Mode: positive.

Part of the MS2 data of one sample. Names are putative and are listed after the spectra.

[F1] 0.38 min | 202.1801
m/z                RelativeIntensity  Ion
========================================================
202.180            999                C11H24NO2+ (precursor)
123.117            34                 C9H15+ (loss of C2H9NO2)
102.091            690                C5H12NO+ (loss of C6H12O)
85.065             99                 C5H9O+ (loss of C6H15NO)
84.081             44                 C5H10N+ tetrahydropyridinium (piperidine type)
62.060             332                C2H8NO+ (loss of C9H16O)
57.070             46                 C4H9+ (loss of C7H15NO2)
[F2] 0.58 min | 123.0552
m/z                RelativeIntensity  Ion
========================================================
123.055            999                C6H7N2O+ (precursor)
96.044             35                 C5H6NO+ (loss of HCN)
80.049             154                C5H6N+ (loss of HNCO)
79.054             37
77.091             55
[F3] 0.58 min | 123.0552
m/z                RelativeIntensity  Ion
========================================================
123.055            999                C6H7N2O+ (precursor)
96.044             42                 C5H6NO+ (loss of HCN)
80.049             163                C5H6N+ (loss of HNCO)
79.054             78
77.091             86
[F4] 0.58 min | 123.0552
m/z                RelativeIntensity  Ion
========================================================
123.055            999                C6H7N2O+ (precursor)
96.044             47                 C5H6NO+ (loss of HCN)
80.049             161                C5H6N+ (loss of HNCO)
79.054             96
77.091             66
[F5] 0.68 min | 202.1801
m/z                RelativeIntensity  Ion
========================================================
202.180            999                C11H24NO2+ (precursor)
123.117            37                 C9H15+ (loss of C2H9NO2)
102.091            770                C5H12NO+ (loss of C6H12O)
85.065             105                C5H9O+ (loss of C6H15NO)
84.081             34                 C5H10N+ tetrahydropyridinium (piperidine type)
81.070             32                 C6H9+ (loss of C5H15NO2)
62.060             356                C2H8NO+ (loss of C9H16O)
57.070             63                 C4H9+ (loss of C7H15NO2)

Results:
F1 (202.1801): Putatively 4-Hydroxy-1-(2-hydroxyethyl)-2,2,6,6-tetramethylpiperidine (C11H23NO2, [M+H]+): CC1(C)CC(O)CC(C)(C)N1CCO
F2 (123.0552): Ion C6H7N2O+, likely [M+H]+ of C6H6N2O; structure open.
Possible structures for C6H6N2O [M+H]+ (probability): Nicotinamide, NC(=O)c1cccnc1, p=30% | Isonicotinamide, NC(=O)c1ccncc1, p=27% | none of these, p=43%
F3 (123.0552): Ion C6H7N2O+, likely [M+H]+ of C6H6N2O; structure open. Confidence 0.99.
Possible structures for C6H6N2O [M+H]+ (probability): Nicotinamide, NC(=O)c1cccnc1, p=30% | Isonicotinamide, NC(=O)c1ccncc1, p=27% | none of these, p=43%
F4 (123.0552): Ion C6H7N2O+, likely [M+H]+ of C6H6N2O; structure open.
Possible structures for C6H6N2O [M+H]+ (probability): Nicotinamide, NC(=O)c1cccnc1, p=30% | Isonicotinamide, NC(=O)c1ccncc1, p=29% | none of these, p=41%
F5 (202.1801): Level 2: 4-Hydroxy-1-(2-hydroxyethyl)-2,2,6,6-tetramethylpiperidine | C11H23NO2 | [M+H]+ | CC1(C)CC(O)CC(C)(C)N1CCO
